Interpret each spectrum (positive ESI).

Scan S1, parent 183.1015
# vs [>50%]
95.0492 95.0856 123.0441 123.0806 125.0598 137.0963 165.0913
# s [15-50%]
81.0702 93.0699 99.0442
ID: The ion is C10H15O3+. Estimated probability 1.00. Eluted at 0.2 min.
Peak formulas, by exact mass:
81.0702 C6H9+
93.0699 C7H9+ loss of C3H6O3
95.0492 C6H7O+ loss of C4H8O2
95.0856 C7H11+ loss of C3H4O3
99.0442 C5H7O2+ loss of C5H8O
123.0441 C7H7O2+ loss of C3H8O
125.0598 C7H9O2+ loss of C3H6O
137.0963 C9H13O+ loss of CH2O2
165.0913 C10H13O2+ loss of H2O

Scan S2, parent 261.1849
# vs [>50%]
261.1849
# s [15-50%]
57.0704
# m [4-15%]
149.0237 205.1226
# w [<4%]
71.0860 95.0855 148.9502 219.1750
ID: The ion is C17H25O2+. Estimated probability 0.99. Eluted at 0.2 min.
Peak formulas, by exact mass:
57.0704 C4H9+
71.0860 C5H11+
95.0855 C7H11+
205.1226 C13H17O2+ loss of C4H8
219.1750 C15H23O+ loss of C2H2O
261.1849 C17H25O2+ precursor
Candidates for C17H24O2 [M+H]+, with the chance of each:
1-(3,5-ditert-butyl-4-hydroxyphenyl)prop-2-en-1-one, C=CC(=O)c1cc(C(C)(C)C)c(O)c(C(C)(C)C)c1 (0.08)
6,8-ditert-butyl-3,4-dihydrochromen-2-one, CC(C)(C)c1cc2c(c(C(C)(C)C)c1)OC(=O)CC2 (0.03)
CC(=O)c1cc(C(C)(C)C)c(C=O)c(C(C)(C)C)c1 (in silico) (0.03)
something else (0.86)

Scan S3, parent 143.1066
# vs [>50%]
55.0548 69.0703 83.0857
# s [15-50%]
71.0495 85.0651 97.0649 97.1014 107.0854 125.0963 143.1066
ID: Likely formula C8H14O2 ([M+H]+, ion C8H15O2+). Estimated probability 0.81. Eluted at 0.3 min.
Peak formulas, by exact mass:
55.0548 C4H7+ loss of C4H8O2
69.0703 C5H9+ loss of C3H6O2
71.0495 C4H7O+ loss of C4H8O
83.0857 C6H11+ loss of C2H4O2
85.0651 C5H9O+ loss of C3H6O
97.0649 C6H9O+ loss of C2H6O
97.1014 C7H13+ loss of CH2O2
107.0854 C8H11+ loss of 2 H2O
143.1066 C8H15O2+ precursor
Candidates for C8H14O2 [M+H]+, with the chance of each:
CCCC1CCCC(=O)O1 (0.10)
something else (0.90)

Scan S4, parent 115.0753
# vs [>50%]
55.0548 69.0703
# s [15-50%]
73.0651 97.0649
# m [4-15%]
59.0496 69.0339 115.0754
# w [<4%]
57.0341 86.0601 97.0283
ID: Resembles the [M+H]+ spectrum of Mevalolactone (CC1(O)CCOC(=O)C1, m/z 131.0703); the precursor differs by -O. Ion C6H11O2+, neutral C6H10O2. Most simply one oxygen fewer (a deoxy form), position undetermined. The link is tentative. Eluted at 0.3 min.
Peak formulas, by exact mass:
55.0548 C4H7+ loss of C2H4O2
59.0496 C3H7O+ loss of C3H4O
69.0339 C4H5O+ loss of C2H6O
69.0703 C5H9+ loss of CH2O2
73.0651 C4H9O+ loss of C2H2O
97.0649 C6H9O+ loss of H2O
115.0754 C6H11O2+ precursor

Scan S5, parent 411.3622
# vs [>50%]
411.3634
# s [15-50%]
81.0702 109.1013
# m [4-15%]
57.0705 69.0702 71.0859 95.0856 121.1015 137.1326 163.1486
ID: The ion is C29H47O+. Estimated probability 0.99. Eluted at 0.3 min.
Peak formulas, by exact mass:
57.0705 C4H9+
69.0702 C5H9+
71.0859 C5H11+
81.0702 C6H9+
95.0856 C7H11+
109.1013 C8H13+
137.1326 C10H17+
163.1486 C12H19+
411.3634 C29H47O+ precursor

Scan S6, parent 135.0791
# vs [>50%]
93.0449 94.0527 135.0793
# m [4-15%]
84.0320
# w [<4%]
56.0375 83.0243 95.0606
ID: No confident match or formula. Eluted at 0.4 min.

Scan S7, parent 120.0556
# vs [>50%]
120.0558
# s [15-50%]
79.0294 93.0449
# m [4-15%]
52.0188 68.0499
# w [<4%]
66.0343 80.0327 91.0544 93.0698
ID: The ion is C6H6N3+. Estimated probability 1.00. Eluted at 0.4 min.
Peak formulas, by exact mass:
52.0188 C3H2N+ loss of C3H4N2
66.0343 C4H4N+ loss of C2H2N2
79.0294 C4H3N2+ loss of C2H3N
93.0449 C5H5N2+ loss of HCN
120.0558 C6H6N3+ precursor

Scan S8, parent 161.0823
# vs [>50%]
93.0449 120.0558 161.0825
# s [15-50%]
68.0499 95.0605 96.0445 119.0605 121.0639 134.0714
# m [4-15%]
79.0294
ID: The ion is C8H9N4+. Estimated probability 1.00. Eluted at 0.4 min.
Peak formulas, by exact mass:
68.0499 C4H6N+ loss of C4H3N3
79.0294 C4H3N2+ loss of C4H6N2
93.0449 C5H5N2+ loss of C3H4N2
95.0605 C5H7N2+ loss of C3H2N2
119.0605 C7H7N2+ loss of CH2N2
120.0558 C6H6N3+ loss of C2H3N
121.0639 C6H7N3+•
134.0714 C7H8N3+ loss of HCN
161.0825 C8H9N4+ precursor

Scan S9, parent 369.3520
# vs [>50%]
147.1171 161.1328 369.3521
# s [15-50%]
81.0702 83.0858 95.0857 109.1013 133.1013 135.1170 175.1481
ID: The ion is C27H45+. Likely class: Steroids and steroid derivatives. Estimated probability 1.00. Eluted at 0.4 min.
Peak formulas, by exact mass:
81.0702 C6H9+
83.0858 C6H11+
95.0857 C7H11+
109.1013 C8H13+
147.1171 C11H15+
161.1328 C12H17+
175.1481 C13H19+
369.3521 C27H45+ precursor

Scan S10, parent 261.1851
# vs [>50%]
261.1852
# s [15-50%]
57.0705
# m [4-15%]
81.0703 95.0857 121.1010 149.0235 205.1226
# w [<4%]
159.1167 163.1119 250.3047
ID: The ion is C17H25O2+. Estimated probability 0.99. Eluted at 0.4 min.
Peak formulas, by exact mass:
57.0705 C4H9+
81.0703 C6H9+
95.0857 C7H11+
159.1167 C12H15+
163.1119 C11H15O+ loss of C6H10O
205.1226 C13H17O2+ loss of C4H8
261.1852 C17H25O2+ precursor
Candidates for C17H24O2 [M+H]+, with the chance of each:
1-(3,5-ditert-butyl-4-hydroxyphenyl)prop-2-en-1-one, C=CC(=O)c1cc(C(C)(C)C)c(O)c(C(C)(C)C)c1 (0.08)
6,8-ditert-butyl-3,4-dihydrochromen-2-one, CC(C)(C)c1cc2c(c(C(C)(C)C)c1)OC(=O)CC2 (0.03)
CC(=O)c1cc(C(C)(C)C)c(C=O)c(C(C)(C)C)c1 (in silico) (0.03)
something else (0.86)

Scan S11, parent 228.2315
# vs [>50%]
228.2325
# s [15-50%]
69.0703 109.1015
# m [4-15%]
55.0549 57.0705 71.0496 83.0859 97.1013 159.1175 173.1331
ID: The ion is C14H30NO+. Estimated probability 0.95. Eluted at 0.5 min.
Peak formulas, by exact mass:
55.0549 C4H7+
57.0705 C4H9+
69.0703 C5H9+
71.0496 C4H7O+
83.0859 C6H11+
97.1013 C7H13+
109.1015 C8H13+
228.2325 C14H30NO+ precursor

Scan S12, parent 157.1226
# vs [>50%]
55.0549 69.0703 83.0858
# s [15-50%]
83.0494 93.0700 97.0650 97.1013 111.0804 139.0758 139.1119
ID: Likely formula C9H16O2 ([M+H]+, ion C9H17O2+). Likely class: Lactones. Estimated probability 0.97. Eluted at 0.5 min.
Peak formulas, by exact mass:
55.0549 C4H7+
69.0703 C5H9+ loss of C4H8O2
83.0494 C5H7O+ loss of C4H10O
83.0858 C6H11+ loss of C3H6O2
93.0700 C7H9+ loss of C2H8O2
97.0650 C6H9O+ loss of C3H8O
97.1013 C7H13+ loss of C2H4O2
111.0804 C7H11O+ loss of C2H6O
139.1119 C9H15O+ loss of H2O
Candidates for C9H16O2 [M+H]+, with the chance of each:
Hept-trans-2-en-1-yl acetate, CCCCC=CCOC(C)=O (0.07)
hex-2-en-1-yl propanoate, CCCC=CCOC(=O)CC (0.06)
Delta-nonalactone, CCCCC1CCCC(=O)O1 (0.04)
Allyl hexanoate, C=CCOC(=O)CCCCC (0.03)
something else (0.80)

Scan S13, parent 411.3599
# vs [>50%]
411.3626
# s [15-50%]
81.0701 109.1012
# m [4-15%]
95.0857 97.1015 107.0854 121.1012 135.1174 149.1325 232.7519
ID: The ion is C29H47O+. Estimated probability 1.00. Eluted at 0.5 min.
Peak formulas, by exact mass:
81.0701 C6H9+
95.0857 C7H11+
97.1015 C7H13+
107.0854 C8H11+
109.1012 C8H13+
149.1325 C11H17+
411.3626 C29H47O+ precursor
Candidates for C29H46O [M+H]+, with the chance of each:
Stigmasta-3,5-dien-7-one, CCC(CCC(C)C1CCC2C3C(=O)C=C4C=CCCC4(C)C3CCC12C)C(C)C (0.14)
CCC(CCC(C)C1CCC2C3CC(=O)C4=CC=CCC4(C)C3CCC12C)C(C)C (0.04)
Stigmasta-4,6-dien-3-one, CCC(CCC(C)C1CCC2C3C=CC4=CC(=O)CCC4(C)C3CCC12C)C(C)C (0.03)
something else (0.79)

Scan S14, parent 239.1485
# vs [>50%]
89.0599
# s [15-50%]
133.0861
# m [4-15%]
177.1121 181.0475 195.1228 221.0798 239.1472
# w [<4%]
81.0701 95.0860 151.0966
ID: The ion is C10H23O6+. Likely class: Organooxygen compounds. May be an in-source fragment. Estimated probability 1.00. Eluted at 0.7 min.
Peak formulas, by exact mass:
89.0599 C4H9O2+
177.1121 C8H17O4+ loss of C2H6O2
195.1228 C8H19O5+ loss of C2H4O
239.1472 C10H23O6+ precursor

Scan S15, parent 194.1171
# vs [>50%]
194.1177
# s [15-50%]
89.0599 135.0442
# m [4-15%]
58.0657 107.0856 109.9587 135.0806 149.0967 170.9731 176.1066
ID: The ion is C11H16NO2+. Estimated probability 0.98. Eluted at 0.7 min.
Peak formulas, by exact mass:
58.0657 C3H8N+
107.0856 C8H11+ loss of C3H5NO2
135.0442 C8H7O2+ loss of C3H9N
176.1066 C11H14NO+ loss of H2O
194.1177 C11H16NO2+ precursor

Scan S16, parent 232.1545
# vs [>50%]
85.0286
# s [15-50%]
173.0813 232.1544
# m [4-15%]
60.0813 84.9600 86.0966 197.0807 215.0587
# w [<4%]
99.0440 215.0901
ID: Fragments are those of a acylcarnitine. Mass fits CAR 4:0, C11H21NO4, as [M+H]+. Branching and the place of the chain on the backbone are not determined. Eluted at 0.8 min.
Peak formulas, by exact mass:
60.0813 C3H10N+
85.0286 C4H5O2+
86.0966 C5H12N+
173.0813 C8H13O4+ loss of C3H9N
232.1544 C11H22NO4+ precursor

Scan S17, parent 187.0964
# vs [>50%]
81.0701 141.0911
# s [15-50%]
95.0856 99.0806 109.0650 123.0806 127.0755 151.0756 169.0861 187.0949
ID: The ion is C9H15O4+. Estimated probability 1.00. Eluted at 0.8 min.
Peak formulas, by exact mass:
81.0701 C6H9+
95.0856 C7H11+ loss of C2H4O4
99.0806 C6H11O+ loss of C3H4O3
109.0650 C7H9O+ loss of C2H6O3
127.0755 C7H11O2+ loss of C2H4O2
141.0911 C8H13O2+ loss of CH2O2
151.0756 C9H11O2+ loss of 2 H2O
169.0861 C9H13O3+ loss of H2O
187.0949 C9H15O4+ precursor

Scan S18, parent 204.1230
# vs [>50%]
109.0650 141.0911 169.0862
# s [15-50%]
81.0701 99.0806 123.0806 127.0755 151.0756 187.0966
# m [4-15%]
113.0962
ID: Likely formula C9H14O4 ([M+NH4]+, ion C9H18NO4+). Estimated probability 0.92. Eluted at 0.8 min.
Peak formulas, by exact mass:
81.0701 C6H9+
99.0806 C6H11O+
109.0650 C7H9O+ loss of C2H9NO3
113.0962 C7H13O+ loss of C2H5NO3
127.0755 C7H11O2+ loss of C2H7NO2
141.0911 C8H13O2+ loss of CH5NO2
151.0756 C9H11O2+ loss of 2 H2O + NH3
169.0862 C9H13O3+ loss of H2O + NH3
187.0966 C9H15O4+ loss of NH3

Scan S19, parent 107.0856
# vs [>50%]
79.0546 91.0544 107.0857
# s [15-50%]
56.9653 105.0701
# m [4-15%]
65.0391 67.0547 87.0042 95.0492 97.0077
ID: The ion is C8H11+. Estimated probability 1.00. Eluted at 0.9 min.
Peak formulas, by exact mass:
65.0391 C5H5+ loss of C3H6
67.0547 C5H7+ loss of C3H4
79.0546 C6H7+ loss of C2H4
91.0544 C7H7+ loss of CH4
107.0857 C8H11+ precursor
Candidates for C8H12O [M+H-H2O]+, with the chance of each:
2,5-dimethylcyclohexa-2,4-dien-1-ol, CC1=CC=C(C)C(O)C1 (0.07)
1,5-dimethylcyclohexa-2,4-dien-1-ol, CC1=CC=CC(C)(O)C1 (0.06)
1,4-dimethylcyclohexa-2,4-dien-1-ol, CC1=CCC(C)(O)C=C1 (0.05)
something else (0.82)

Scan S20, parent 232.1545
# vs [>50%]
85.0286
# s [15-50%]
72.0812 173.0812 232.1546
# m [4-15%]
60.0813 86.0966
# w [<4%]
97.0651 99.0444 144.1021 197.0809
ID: CAR 4:0, C11H21NO4, [M+H]+; acylcarnitine by its class-specific fragments. The spectrum gives chain length, not branching or attachment site. Eluted at 0.9 min.
Peak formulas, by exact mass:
60.0813 C3H10N+
72.0812 C4H10N+
85.0286 C4H5O2+
86.0966 C5H12N+
173.0812 C8H13O4+ loss of C3H9N
232.1546 C11H22NO4+ precursor

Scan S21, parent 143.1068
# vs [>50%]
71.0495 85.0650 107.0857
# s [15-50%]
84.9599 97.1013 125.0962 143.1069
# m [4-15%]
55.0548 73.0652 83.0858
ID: The ion is C8H15O2+. Estimated probability 1.00. Eluted at 0.9 min.
Peak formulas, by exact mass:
55.0548 C4H7+ loss of C4H8O2
71.0495 C4H7O+ loss of C4H8O
73.0652 C4H9O+ loss of C4H6O
83.0858 C6H11+ loss of C2H4O2
85.0650 C5H9O+ loss of C3H6O
97.1013 C7H13+ loss of CH2O2
107.0857 C8H11+ loss of 2 H2O
143.1069 C8H15O2+ precursor

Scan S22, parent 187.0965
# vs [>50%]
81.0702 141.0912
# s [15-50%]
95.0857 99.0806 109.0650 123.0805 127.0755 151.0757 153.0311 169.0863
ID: The ion is C9H15O4+. Estimated probability 1.00. Eluted at 1.0 min.
Peak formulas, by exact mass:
81.0702 C6H9+
95.0857 C7H11+ loss of C2H4O4
99.0806 C6H11O+ loss of C3H4O3
109.0650 C7H9O+ loss of C2H6O3
127.0755 C7H11O2+ loss of C2H4O2
141.0912 C8H13O2+ loss of CH2O2
151.0757 C9H11O2+ loss of 2 H2O
169.0863 C9H13O3+ loss of H2O

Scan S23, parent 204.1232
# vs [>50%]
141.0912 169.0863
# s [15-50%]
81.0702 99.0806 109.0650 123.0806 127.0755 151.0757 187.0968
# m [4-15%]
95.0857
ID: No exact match. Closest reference: gamma-Octanolactone, CCCCC1CCC(=O)O1 ([M+NH4]+ 160.1332), shifted by +43.9898 (+CO2). Likely C9H14O4, observed as [M+NH4]+. The link is tentative. Eluted at 1.0 min.
Peak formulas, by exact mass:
81.0702 C6H9+
127.0755 C7H11O2+ loss of C2H7NO2
141.0912 C8H13O2+ loss of CH5NO2
151.0757 C9H11O2+ loss of 2 H2O + NH3
169.0863 C9H13O3+ loss of H2O + NH3
187.0968 C9H15O4+ loss of NH3

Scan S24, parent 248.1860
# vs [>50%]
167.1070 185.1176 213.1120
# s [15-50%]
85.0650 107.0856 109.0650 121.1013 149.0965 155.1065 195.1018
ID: Likely formula C12H22O4 ([M+NH4]+, ion C12H26NO4+). Estimated probability 0.91. Eluted at 1.0 min.
Peak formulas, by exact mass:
85.0650 C5H9O+
107.0856 C8H11+
109.0650 C7H9O+
155.1065 C9H15O2+ loss of C3H11NO2
167.1070 C10H15O2+ loss of C2H11NO2
185.1176 C10H17O3+ loss of C2H9NO

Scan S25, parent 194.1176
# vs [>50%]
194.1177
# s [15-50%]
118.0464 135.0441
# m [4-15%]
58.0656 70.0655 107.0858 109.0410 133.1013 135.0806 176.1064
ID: The ion is C11H16NO2+. Estimated probability 0.99. Eluted at 1.1 min.
Peak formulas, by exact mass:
107.0858 C8H11+ loss of C3H5NO2
135.0441 C8H7O2+ loss of C3H9N
176.1064 C11H14NO+ loss of H2O
194.1177 C11H16NO2+ precursor

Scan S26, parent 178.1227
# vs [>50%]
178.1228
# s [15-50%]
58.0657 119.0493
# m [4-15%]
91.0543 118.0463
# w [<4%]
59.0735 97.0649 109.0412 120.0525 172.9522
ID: The ion is C11H16NO+. Estimated probability 1.00. Eluted at 1.1 min.
Peak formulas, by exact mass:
58.0657 C3H8N+
91.0543 C7H7+ loss of C4H9NO
119.0493 C8H7O+ loss of C3H9N
178.1228 C11H16NO+ precursor
Candidates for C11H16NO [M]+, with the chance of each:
(3-formylphenyl)methyl-trimethylazanium, C[N+](C)(C)Cc1cccc(C=O)c1 (0.30)
(2-formylphenyl)methyl-trimethylazanium, C[N+](C)(C)Cc1ccccc1C=O (0.27)
trimethyl(phenacyl)azanium, C[N+](C)(C)CC(=O)c1ccccc1 (0.16)
(4-formylphenyl)methyl-trimethylazanium, C[N+](C)(C)Cc1ccc(C=O)cc1 (0.04)
something else (0.23)

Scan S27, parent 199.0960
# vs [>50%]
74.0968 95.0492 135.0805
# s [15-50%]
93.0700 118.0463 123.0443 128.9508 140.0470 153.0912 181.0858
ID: Likely formula C10H14O4 ([M+H]+, ion C10H15O4+). Estimated probability 0.91. Eluted at 1.1 min.
Peak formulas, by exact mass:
93.0700 C7H9+
95.0492 C6H7O+
123.0443 C7H7O2+ loss of C3H8O2
140.0470 C7H8O3+•
153.0912 C9H13O2+ loss of CH2O2
181.0858 C10H13O3+ loss of H2O
Candidates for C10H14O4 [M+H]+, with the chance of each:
1-(2-methyl-5-oxooxolan-2-yl)pentane-1,4-dione, CC(=O)CCC(=O)C1(C)CCC(=O)O1 (0.07)
4-methyl-6-oxo-6-prop-2-enoxyhex-4-enoic acid, C=CCOC(=O)C=C(C)CCC(=O)O (0.03)
something else (0.90)

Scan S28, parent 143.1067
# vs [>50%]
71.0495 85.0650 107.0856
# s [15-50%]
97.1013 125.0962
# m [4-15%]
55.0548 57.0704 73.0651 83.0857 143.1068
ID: The ion is C8H15O2+. Estimated probability 1.00. Eluted at 1.1 min.
Peak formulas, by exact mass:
55.0548 C4H7+ loss of C4H8O2
57.0704 C4H9+ loss of C4H6O2
71.0495 C4H7O+ loss of C4H8O
73.0651 C4H9O+ loss of C4H6O
83.0857 C6H11+ loss of C2H4O2
85.0650 C5H9O+ loss of C3H6O
97.1013 C7H13+ loss of CH2O2
107.0856 C8H11+ loss of 2 H2O
143.1068 C8H15O2+ precursor

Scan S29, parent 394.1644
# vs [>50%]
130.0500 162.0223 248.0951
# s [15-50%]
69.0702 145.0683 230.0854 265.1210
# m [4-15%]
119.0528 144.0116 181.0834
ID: Likely formula C15H27N3O7S ([M+H]+, ion C15H28N3O7S+). Likely class: Carboxylic acids and derivatives. Estimated probability 0.97. Eluted at 1.2 min.
Peak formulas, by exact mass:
69.0702 C5H9+
119.0528 C5H11OS+
130.0500 C5H8NO3+
144.0116 C5H6NO2S+
145.0683 C7H13OS+
162.0223 C5H8NO3S+
230.0854 C10H16NO3S+
248.0951 C10H18NO4S+
265.1210 C10H21N2O4S+
Candidates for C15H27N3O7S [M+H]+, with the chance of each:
NC(CCC(=O)NC(CSCCCCCO)C(=O)NCC(=O)O)C(=O)O (0.28)
CCCC(O)CSCC(NC(=O)CCC(N)C(=O)O)C(=O)NCC(=O)O (0.06)
CC(C)(CCO)SCC(NC(=O)CCC(N)C(=O)O)C(=O)NCC(=O)O (0.04)
something else (0.62)

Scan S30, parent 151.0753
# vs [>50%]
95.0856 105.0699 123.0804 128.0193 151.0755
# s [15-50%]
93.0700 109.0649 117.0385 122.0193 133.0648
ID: The ion is C9H11O2+. Estimated probability 1.00. Eluted at 1.2 min.
Peak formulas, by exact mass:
93.0700 C7H9+ loss of C2H2O2
95.0856 C7H11+ loss of C2O2
105.0699 C8H9+ loss of CH2O2
109.0649 C7H9O+ loss of C2H2O
133.0648 C9H9O+ loss of H2O
151.0755 C9H11O2+ precursor

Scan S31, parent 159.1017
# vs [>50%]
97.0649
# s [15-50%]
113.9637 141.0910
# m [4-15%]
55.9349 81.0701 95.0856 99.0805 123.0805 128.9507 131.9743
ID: Likely formula C8H14O3 ([M+H]+, ion C8H15O3+). Estimated probability 0.97. Eluted at 1.3 min.
Peak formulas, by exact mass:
81.0701 C6H9+ loss of C2H6O3
95.0856 C7H11+ loss of CH2O2 + H2O
97.0649 C6H9O+ loss of C2H6O2
99.0805 C6H11O+ loss of C2H4O2
141.0910 C8H13O2+ loss of H2O

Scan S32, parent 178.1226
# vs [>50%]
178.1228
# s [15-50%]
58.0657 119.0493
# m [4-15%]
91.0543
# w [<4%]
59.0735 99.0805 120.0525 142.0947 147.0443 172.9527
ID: The ion is C11H16NO+. Estimated probability 1.00. Eluted at 1.3 min.
Peak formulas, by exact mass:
58.0657 C3H8N+
91.0543 C7H7+ loss of C4H9NO
99.0805 C6H11O+ loss of C5H5N
119.0493 C8H7O+ loss of C3H9N
178.1228 C11H16NO+ precursor
Candidates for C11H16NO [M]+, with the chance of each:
(3-formylphenyl)methyl-trimethylazanium, C[N+](C)(C)Cc1cccc(C=O)c1 (0.30)
(2-formylphenyl)methyl-trimethylazanium, C[N+](C)(C)Cc1ccccc1C=O (0.27)
trimethyl(phenacyl)azanium, C[N+](C)(C)CC(=O)c1ccccc1 (0.16)
(4-formylphenyl)methyl-trimethylazanium, C[N+](C)(C)Cc1ccc(C=O)cc1 (0.04)
something else (0.23)

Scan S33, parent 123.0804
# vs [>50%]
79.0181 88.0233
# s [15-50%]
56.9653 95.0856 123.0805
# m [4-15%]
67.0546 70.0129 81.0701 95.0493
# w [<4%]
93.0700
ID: Likely formula C8H10O ([M+H]+, ion C8H11O+). Estimated probability 0.98. Eluted at 1.3 min.
Peak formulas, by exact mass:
67.0546 C5H7+ loss of C3H4O
79.0181 C5H3O+ loss of C3H8
81.0701 C6H9+ loss of C2H2O
95.0493 C6H7O+ loss of C2H4
95.0856 C7H11+ loss of CO

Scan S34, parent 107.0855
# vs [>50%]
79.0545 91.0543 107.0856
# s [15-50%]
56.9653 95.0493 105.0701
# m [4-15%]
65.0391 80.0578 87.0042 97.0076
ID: The ion is C8H11+. Estimated probability 0.99. Eluted at 1.3 min.
Peak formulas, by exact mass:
65.0391 C5H5+ loss of C3H6
79.0545 C6H7+ loss of C2H4
91.0543 C7H7+ loss of CH4
107.0856 C8H11+ precursor

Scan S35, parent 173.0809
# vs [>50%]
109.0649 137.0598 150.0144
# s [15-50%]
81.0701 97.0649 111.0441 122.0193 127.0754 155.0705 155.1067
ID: The ion is C8H13O4+. Estimated probability 0.99. Eluted at 1.3 min.
Peak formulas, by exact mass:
81.0701 C6H9+ loss of C2H4O4
97.0649 C6H9O+ loss of C2H4O3
109.0649 C7H9O+ loss of CH2O2 + H2O
111.0441 C6H7O2+ loss of C2H6O2
127.0754 C7H11O2+ loss of CH2O2
137.0598 C8H9O2+ loss of 2 H2O
155.0705 C8H11O3+ loss of H2O

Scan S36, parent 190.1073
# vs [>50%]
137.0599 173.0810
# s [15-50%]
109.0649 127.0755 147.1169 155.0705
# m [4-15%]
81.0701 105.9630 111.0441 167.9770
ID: Likely formula C8H12O4 ([M+NH4]+, ion C8H16NO4+). Estimated probability 0.93. Eluted at 1.4 min.
Peak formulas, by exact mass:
81.0701 C6H9+
109.0649 C7H9O+ loss of CH7NO3
111.0441 C6H7O2+ loss of C2H9NO2
127.0755 C7H11O2+ loss of CH5NO2
137.0599 C8H9O2+ loss of 2 H2O + NH3
155.0705 C8H11O3+ loss of H2O + NH3
173.0810 C8H13O4+ loss of NH3

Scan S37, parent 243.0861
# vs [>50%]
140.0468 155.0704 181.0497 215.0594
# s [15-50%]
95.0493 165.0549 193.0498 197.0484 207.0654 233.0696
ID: Likely formula C11H14O6 ([M+H]+, ion C11H15O6+). Estimated probability 0.97. Eluted at 1.4 min.
Peak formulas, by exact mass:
95.0493 C6H7O+
140.0468 C7H8O3+•
155.0704 C8H11O3+ loss of C3H4O3
165.0549 C9H9O3+ loss of C2H6O3
181.0497 C9H9O4+ loss of C2H6O2
193.0498 C10H9O4+ loss of CH6O2
207.0654 C11H11O4+ loss of 2 H2O
Candidates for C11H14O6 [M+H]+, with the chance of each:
2,3-dihydroxy-1-(4-hydroxy-3,5-dimethoxyphenyl)propan-1-one, COc1cc(C(=O)C(O)CO)cc(OC)c1O (0.48)
methyl 2-hydroxy-2-(4-hydroxy-3,5-dimethoxyphenyl)acetate, COC(=O)C(O)c1cc(OC)c(O)c(OC)c1 (0.04)
something else (0.48)

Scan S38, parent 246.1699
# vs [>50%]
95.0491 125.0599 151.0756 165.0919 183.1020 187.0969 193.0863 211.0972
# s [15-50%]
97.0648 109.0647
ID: The ion is C12H24NO4+. Estimated probability 0.96. Eluted at 1.4 min.
Peak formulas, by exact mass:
95.0491 C6H7O+
97.0648 C6H9O+
109.0647 C7H9O+
125.0599 C7H9O2+
151.0756 C9H11O2+ loss of C3H13NO2
165.0919 C10H13O2+ loss of C2H11NO2
183.1020 C10H15O3+ loss of C2H9NO
187.0969 C9H15O4+ loss of C3H9N

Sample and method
Source: Homo sapiens
Acquired on: Q Exactive
Material: oral cavity
Clinical group: healthy
Method: C18 positive ESI, Q Exactive
Extract: ethanol-water (9:1)
Dataset: Amerindians UrbanizationGradient
